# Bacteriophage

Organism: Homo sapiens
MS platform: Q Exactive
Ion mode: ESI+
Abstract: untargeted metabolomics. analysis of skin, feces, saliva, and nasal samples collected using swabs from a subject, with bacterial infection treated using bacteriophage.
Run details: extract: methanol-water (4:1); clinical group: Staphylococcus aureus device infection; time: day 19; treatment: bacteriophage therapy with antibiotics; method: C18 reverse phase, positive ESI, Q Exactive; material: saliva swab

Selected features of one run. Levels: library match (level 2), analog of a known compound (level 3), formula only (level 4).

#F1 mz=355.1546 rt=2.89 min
137.0601:622[C8H9O2+] 151.0756:420[C9H11O2+] 161.0601:341[C10H9O2+] 163.0755:959[C10H11O2+] 165.0552:462[C9H9O3+] 167.0706:354[C9H11O3+] 175.0751:210[C11H11O2+] 181.0866:337[C10H13O3+] 193.0861:999[C11H13O3+] 203.0708:255[C12H11O3+] 277.0858:293[C18H13O3+] 281.1371:191 323.1288:199[C20H19O4+] 337.1058:252
ID: Ion formula C21H23O5+; adduct and structure open.

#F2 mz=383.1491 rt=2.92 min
123.0416:274 263.1065:153[C18H15O2+] 267.1213:267 291.1018:265[C19H15O3+] 319.0966:153[C20H15O4+] 323.1280:246[C20H19O4+] 323.1826:207 337.1077:291[C20H17O5+] 351.1230:520[C21H19O5+] 352.1310:241[C21H20O5+•] 353.1021:154[C20H17O6+] 365.1946:202 368.1259:229[C21H20O6+•] 383.1512:999[C22H23O6+ precursor]
ID: Ion formula C22H23O6+; adduct and structure open.

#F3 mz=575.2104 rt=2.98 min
86.0968:15 99.9340:15 149.0609:17 155.0321:35[C5H8NaO4+] 181.0498:35[C9H9O4+] 189.0525:183[C9H10NaO3+] 393.1527:59[C18H26NaO8+] 397.1280:75 413.1564:66[C21H26NaO7+] 443.1671:147[C22H28NaO8+] 529.1713:20 544.1920:189[C26H33NaO11+•] 545.2002:310[C26H34NaO11+] 575.2112:999[C27H36NaO12+ precursor]
ID: C27H36NaO12+; most likely C27H36O12 as [M+Na]+. No structure assigned. Likely class: Lignan glycosides.
Chance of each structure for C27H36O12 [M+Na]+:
- 17% Lyoniside, COc1cc(C2c3c(cc(OC)c(O)c3OC)CC(CO)C2COC2OCC(O)C(O)C2O)cc(OC)c1O
- 5% Prupaside, COc1cc(CC2COC(c3cc(OC)c(O)c(OC)c3)C2COC2OCC(O)C(O)C2O)cc(OC)c1O
- 4% COc1cc(C2c3c(cc(OC)c(OC4OCC(O)C(O)C4O)c3OC)CC(CO)C2CO)cc(OC)c1O
- 74% not listed

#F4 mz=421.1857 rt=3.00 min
107.0489:40[C7H7O+] 123.0442:260[C7H7O2+] 140.0468:49 153.0548:85[C8H9O3+] 167.0705:417[C9H11O3+] 179.0701:79[C10H11O3+] 181.0859:39 183.0654:999[C9H11O4+] 193.0860:87[C11H13O3+] 233.1181:130[C14H17O3+] 249.1124:114[C14H17O4+] 371.1497:43[C21H23O6+] 403.1707:73 421.1808:270
ID: C22H29O8+; most likely C22H28O8 as [M+H]+. No structure assigned.
Chance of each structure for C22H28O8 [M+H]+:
- 16% COc1cc(CC2COCC2Cc2cc(OC)c(O)c(OC)c2O)cc(OC)c1O (in silico)
- 84% not listed

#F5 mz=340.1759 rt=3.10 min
154.0500:45[C7H8NO3+] 169.0736:586[C8H11NO3+•] 180.0657:999[C9H10NO3+] 196.0968:35 226.0714:593[C10H12NO5+] 294.1697:29 340.1790:50[C17H26NO6+ precursor]
ID: C17H26NO6+; most likely C17H25NO6 as [M+H]+. No structure assigned.

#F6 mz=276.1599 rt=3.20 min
79.0545:40[C6H7+] 91.0545:22[C7H7+] 107.0856:128[C8H11+] 108.0444:41[C6H6NO+] 155.0579:27[C7H9NO3+•] 168.0658:86[C8H10NO3+] 169.0730:18 170.0814:134[C8H12NO3+] 190.0863:22[C11H12NO2+] 194.0813:195[C10H12NO3+] 234.1123:31[C13H16NO3+] 244.1329:17[C15H18NO2+] 246.1125:45[C14H16NO3+] 276.1599:999[C16H22NO3+ precursor]
ID: Ion formula C16H22NO3+; adduct and structure open.

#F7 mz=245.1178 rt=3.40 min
55.0548:89[C4H7+] 57.0341:64[C3H5O+] 81.0701:56[C6H9+] 83.0858:78[C6H11+] 91.0544:52[C7H7+] 97.1013:245[C7H13+] 107.0859:61[C8H11+] 117.0701:150[C9H9+] 125.0962:263[C8H13O+] 131.0493:112[C9H7O+] 135.0440:136[C8H7O2+] 185.1332:52 189.1121:189 245.1171:999[C15H17O3+ precursor]
ID: Ion formula C15H17O3+; adduct and structure open.

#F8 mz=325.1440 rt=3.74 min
105.0699:131[C8H9+] 107.0493:887[C7H7O+] 133.0650:719[C9H9O+] 146.0364:124[C9H6O2+•] 147.0444:143[C9H7O2+] 147.0807:276[C10H11O+] 153.0548:413[C8H9O3+] 177.0549:580[C10H9O3+] 178.0627:533[C10H10O3+•] 179.0702:170[C10H11O3+] 185.0965:183[C13H13O+] 191.0704:266[C11H11O3+] 245.0820:129[C14H13O4+] 325.1436:999[C20H21O4+ precursor]
ID: Ion formula C20H21O4+; adduct and structure open.

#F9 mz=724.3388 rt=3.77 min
69.0339:999[C4H5O+] 79.0545:337[C6H7+] 81.0337:413[C5H5O+] 83.0495:375[C5H7O+] 91.0544:270[C7H7+] 93.0700:252[C7H9+] 95.0492:213[C6H7O+] 117.0700:242[C9H9+] 129.0547:217[C6H9O3+] 131.0858:265[C10H11+] 145.1013:260[C11H13+] 209.1326:196[C16H17+] 227.1434:523[C16H19O+] 287.1643:422[C18H23O3+]
ID: Best ion formula, uncertain: C32H54NO17+.

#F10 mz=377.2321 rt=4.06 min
81.0702:63[C6H9+] 93.0701:66[C7H9+] 95.0855:66[C7H11+] 99.0442:75[C5H7O2+] 107.0857:98[C8H11+] 121.1015:79[C9H13+] 123.0808:92[C8H11O+] 125.0963:136[C8H13O+] 127.1116:135[C8H15O+] 147.1170:66[C11H15+] 149.0966:63[C10H13O+] 155.1068:70[C9H15O2+] 209.1176:67[C12H17O3+] 377.2309:999[C22H33O5+ precursor]
ID: Best ion formula, uncertain: C22H33O5+.

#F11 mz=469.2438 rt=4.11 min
55.0549:218[C4H7+] 81.0701:181[C6H9+] 83.0858:300[C6H11+] 97.1013:801[C7H13+] 107.0856:251[C8H11+] 125.0962:879[C8H13O+] 133.1013:412[C10H13+] 151.1120:154[C10H15O+] 161.0965:270[C11H13O+] 179.1067:175[C11H15O2+] 189.1120:654[C9H17O4+] 225.1118:175[C12H17O4+] 227.1279:230[C12H19O4+] 469.2413:999[C24H37O9+ precursor]
ID: Best ion formula, uncertain: C24H37O9+.

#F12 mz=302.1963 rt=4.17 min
57.0704:72[C4H9+ from *CCCC] 71.0860:123[C5H11+ from *CCCCC] 81.0701:67[C6H9+] 84.0446:414[C4H6NO+] 85.1013:69[C6H13+ from *CCCCCC] 95.0857:76[C7H11+] 102.0551:331[C4H8NO2+] 105.0338:22 130.0501:999[C5H8NO3+] 148.0606:987[C5H10NO4+ from *NC(CCC(=O)O)C(=O)O] 155.1434:79[C10H19O+ from *C(=O)CCCCCCCCC]
ID: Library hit: Glu-C10:0; C15H27NO5; [M+H]+; CCCCCCCCCC(=O)NC(CCC(=O)O)C(=O)O.

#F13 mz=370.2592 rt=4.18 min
67.0547:24[C5H7+] 81.0701:25[C6H9+] 95.0856:34[C7H11+] 107.0856:21[C8H11+] 109.1012:57[C8H13+] 137.0963:29[C9H13O+] 154.1224:47[C9H16NO+] 172.1335:44[C9H18NO2+] 180.1378:37[C11H18NO+] 198.1497:41[C11H20NO2+] 208.1337:43[C12H18NO2+] 334.2385:165[C20H32NO3+] 352.2494:211[C20H34NO4+] 370.2596:999[C20H36NO5+ precursor]
ID: Ion formula C20H36NO5+; adduct and structure open.

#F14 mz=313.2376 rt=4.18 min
67.0547:222[C5H7+] 71.0860:504[C5H11+] 81.0703:315[C6H9+] 93.0699:201[C7H9+] 95.0857:246[C7H11+] 99.0806:514[C6H11O+] 105.0338:312 107.0858:231[C8H11+] 109.1014:235[C8H13+] 127.1115:188[C8H15O+] 141.1275:609 169.1225:251[C10H17O2+] 277.2166:593[C18H29O2+] 295.2272:999[C18H31O3+]
ID: Level 3: related to FA 18:2;O, with +O (+15.9949 Da). Likely C18H32O4, observed as [M+H]+. Reads as an extra oxygen (hydroxylated or oxidized form). The link is tentative.

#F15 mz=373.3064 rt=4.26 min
55.0548:35 69.0703:46[C5H9+] 83.0859:62[C6H11+] 84.0810:999[C5H10N+] 97.1012:54[C7H13+] 101.1074:33 125.0962:37 129.1024:985[C6H13N2O+] 130.0865:493[C6H12NO2+] 147.1130:340[C6H15N2O2+] 155.0817:71[C7H11N2O2+] 337.2852:91[C20H37N2O2+] 355.2966:131[C20H39N2O3+] 373.3069:665[C20H41N2O4+ precursor]
ID: C20H41N2O4+; most likely C20H40N2O4 as [M+H]+. No structure assigned. Likely class: Carboxylic acids and derivatives.
Chance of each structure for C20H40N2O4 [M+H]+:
- 12% 3-hydroxytetradecanoyl lysine, CCCCCCCCCCCC(O)CC(=O)NC(CCCCN)C(=O)O (in silico)
- 88% not listed

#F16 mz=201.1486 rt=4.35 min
57.0705:366[C4H9+] 71.0132:601[C3H3O2+] 89.0235:999[C3H5O3+] 145.1013:49 159.1171:49 201.1479:20[C11H21O3+ precursor]
ID: Ion formula C11H21O3+; adduct and structure open.

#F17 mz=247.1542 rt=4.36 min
57.0705:188[C4H9+] 71.0132:187[C3H3O2+] 89.0235:999[C3H5O3+] 105.0701:59[C8H9+] 119.0857:59[C9H11+] 131.0860:84[C10H11+] 133.1015:54[C10H13+] 145.0863:113[C7H13O3+] 145.1008:86[C11H13+] 146.9966:116 159.1175:64 187.1122:85 191.1066:55 229.1957:57
ID: C12H23O5+; most likely C12H22O5 as [M+H]+. No structure assigned.
Chance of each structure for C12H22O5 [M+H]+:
- 23% dibutyl (s)-malate, CCCCOC(=O)CC(O)C(=O)OCCCC
- 77% not listed

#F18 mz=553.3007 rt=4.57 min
55.0548:136[C4H7+] 83.0858:311[C6H11+] 97.1013:354[C7H13+] 107.0857:132[C8H11+] 111.0806:180[C7H11O+] 125.0962:493[C8H13O+] 139.0755:607[C8H11O2+] 153.0912:999[C9H13O2+] 175.0968:207[C8H15O4+] 189.1124:396[C9H17O4+] 213.1123:175[C11H17O4+] 227.1280:362[C12H19O4+] 365.1959:209[C20H29O6+] 553.2990:194[C29H45O10+ precursor]
ID: Best ion formula, uncertain: C29H45O10+. Another ion of the same compound would help confirm this.

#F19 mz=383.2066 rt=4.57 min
67.0547:407[C5H7+] 83.0858:900[C6H11+] 97.1014:583[C7H13+] 109.1014:482[C8H13+] 111.0807:497[C7H11O+] 125.0963:774[C8H13O+] 139.0758:249[C8H11O2+] 157.0865:296[C8H13O3+] 175.0968:656[C8H15O4+] 189.1123:729[C9H17O4+] 213.1123:366[C11H17O4+] 227.1278:410[C12H19O4+] 245.1385:280[C12H21O5+] 383.2063:999[C20H31O7+ precursor]
ID: Formula only (level 4): ion C20H31O7+; adduct uncertain.

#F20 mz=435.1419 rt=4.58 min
67.0546:84[C5H7+] 69.0705:64[C5H9+] 81.0703:78[C6H9+] 89.0599:65[C4H9O2+] 93.0702:79[C7H9+] 95.0857:116[C7H11+] 97.1015:67[C7H13+] 109.1013:96[C8H13+] 121.1010:68[C9H13+] 123.0420:71[C5H8NaO2+] 145.1017:71[C11H13+] 147.1170:68[C11H15+] 163.1128:66[C11H15O+] 435.1434:999[C23H24NaO7+ precursor]
ID: Best ion formula, uncertain: C23H24NaO7+.

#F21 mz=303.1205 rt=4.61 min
81.0702:65[C6H9+] 93.0700:48[C7H9+] 95.0857:50[C7H11+] 107.0855:44[C8H11+] 109.1014:42[C8H13+] 111.0807:43[C7H11O+] 131.0858:42[C10H11+] 135.0441:54[C8H7O2+] 159.1172:43[C12H15+] 163.1118:46[C11H15O+] 205.1220:75[C13H17O2+] 275.2010:63 285.1860:59 303.1210:999[C15H20NaO5+ precursor]
ID: C15H20NaO5+; most likely C15H20O5 as [M+Na]+. No structure assigned.

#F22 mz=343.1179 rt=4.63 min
57.0704:42[C4H9+] 69.0703:29 81.0700:30 95.0161:31 95.0855:36 105.0337:136[C7H5O+] 107.0855:27 121.1009:23 127.1119:36 133.0285:400[C8H5O2+] 143.0705:38 149.0600:999[C9H9O2+] 173.0949:24 177.0547:135[C10H9O3+]
ID: Ion formula C19H19O6+; adduct and structure open. Likely class: Benzene and substituted derivatives.

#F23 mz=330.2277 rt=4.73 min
57.0704:101[C4H9+] 71.0859:65[C5H11+] 81.0701:28[C6H9+] 83.0858:27[C6H11+] 84.0446:392[C4H6NO+] 85.1014:54[C6H13+] 95.0856:83[C7H11+] 102.0551:340[C4H8NO2+] 109.1013:55[C8H13+] 130.0500:992[C5H8NO3+] 148.0605:999[C5H10NO4+] 183.1746:56[C12H23O+]
ID: C17H31NO5, seen as [M+H]+. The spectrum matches glutamate dodecanoic acid, N(C(=O)CCCCCCCCCCC)C(CCC(=O)O)C(=O)O (MSI level 2). Chain, branch and double-bond positions are not determined.

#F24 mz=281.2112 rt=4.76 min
67.0547:154[C5H7+] 71.0859:320[C5H11+] 79.0545:91[C6H7+] 81.0701:144[C6H9+] 93.0700:134[C7H9+] 95.0493:95[C6H7O+] 95.0857:133[C7H11+] 99.0805:241[C6H11O+] 107.0857:80[C8H11+] 109.1013:137[C8H13+] 137.0962:151[C9H13O+] 151.1120:369[C10H15O+] 263.2010:630[C17H27O2+] 281.2114:999[C17H29O3+ precursor]
ID: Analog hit: FA 18:2;O | [M+H-H2O]+ | delta +1.9793 | +O -CH2. Ion formula C17H29O3+. The link is tentative.

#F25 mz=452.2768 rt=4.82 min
55.0548:43[C4H7+] 57.0340:62[C3H5O+] 57.0704:43[C4H9+] 67.0546:59[C5H7+] 69.0703:110[C5H9+] 81.0701:95[C6H9+] 83.0857:102[C6H11+] 95.0856:86[C7H11+] 97.1013:85[C7H13+] 107.0855:39 109.1012:43[C8H13+] 121.1013:74[C9H13+] 135.1168:65[C10H15+] 311.2583:999[C19H35O3+]
ID: lysophosphatidylethanolamine; LPE 16:1; C21H42NO7P; [M+H]+.

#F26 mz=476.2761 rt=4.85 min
67.0547:169[C5H7+] 79.0546:147[C6H7+] 81.0702:278[C6H9+] 91.0543:172[C7H7+] 93.0702:251[C7H9+] 95.0856:253[C7H11+] 107.0854:173[C8H11+] 119.0855:117[C9H11+] 121.1012:185[C9H13+] 129.0545:321[C6H9O3+] 149.0598:204[C9H9O2+] 163.0760:347[C10H11O2+] 243.2117:152[C18H27+] 335.2585:999[C21H35O3+]
ID: LPE 18:3, C23H42NO7P, [M+H]+; lysophosphatidylethanolamine by its class-specific fragments.

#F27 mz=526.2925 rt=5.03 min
67.0547:208[C5H7+] 79.0545:196[C6H7+] 81.0701:155[C6H9+] 91.0543:202[C7H7+] 93.0700:254[C7H9+] 95.0856:145[C7H11+] 105.0700:147[C8H9+] 107.0856:95[C8H11+] 117.0699:83[C9H9+] 119.0857:117[C9H11+] 131.0855:102[C10H11+] 133.1013:80[C10H13+] 145.1013:60[C11H13+] 385.2740:999[C25H37O3+]
ID: Fragments are those of a lysophosphatidylethanolamine. Mass fits LPE 22:6, C27H44NO7P, as [M+H]+. Double-bond position and branching are not determined.

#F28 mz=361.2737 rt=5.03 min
67.0546:999[C5H7+] 69.0703:513[C5H9+] 79.0544:817[C6H7+] 81.0701:969[C6H9+] 91.0543:858[C7H7+] 93.0699:941[C7H9+] 95.0856:881[C7H11+] 105.0700:670[C8H9+] 107.0856:535[C8H11+] 119.0856:894[C9H11+] 121.1012:469[C9H13+] 129.0547:395[C6H9O3+] 133.1012:520[C10H13+] 361.2754:472[C23H37O3+ precursor]
ID: Ion formula C23H37O3+; adduct and structure open.

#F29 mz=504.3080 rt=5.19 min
67.0547:156[C5H7+] 69.0703:76[C5H9+] 79.0545:82[C6H7+] 81.0702:196[C6H9+] 93.0700:116[C7H9+] 95.0856:196[C7H11+] 107.0856:93[C8H11+] 109.1012:68[C8H13+] 121.1013:69[C9H13+] 363.2898:999[C23H39O3+] 417.1395:96 435.1502:98 440.1558:190 458.1671:44
ID: LPE 20:3, C25H46NO7P, [M+H]+; lysophosphatidylethanolamine by its class-specific fragments.

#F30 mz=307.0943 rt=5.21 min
67.0546:26 81.0702:39 95.0856:39 105.0336:362[C7H5O+] 109.1013:26 149.0598:55[C9H9O2+] 163.0755:999[C10H11O2+] 191.1070:23 307.0944:816[C17H16NaO4+ precursor]
ID: C17H16NaO4+; most likely C17H16O4 as [M+Na]+. No structure assigned.
Chance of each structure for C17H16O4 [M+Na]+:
- 47% CC(COC(=O)c1ccccc1)OC(=O)c1ccccc1
- 14% 3-benzoyloxypropyl benzoate, O=C(OCCCOC(=O)c1ccccc1)c1ccccc1
- 39% not listed
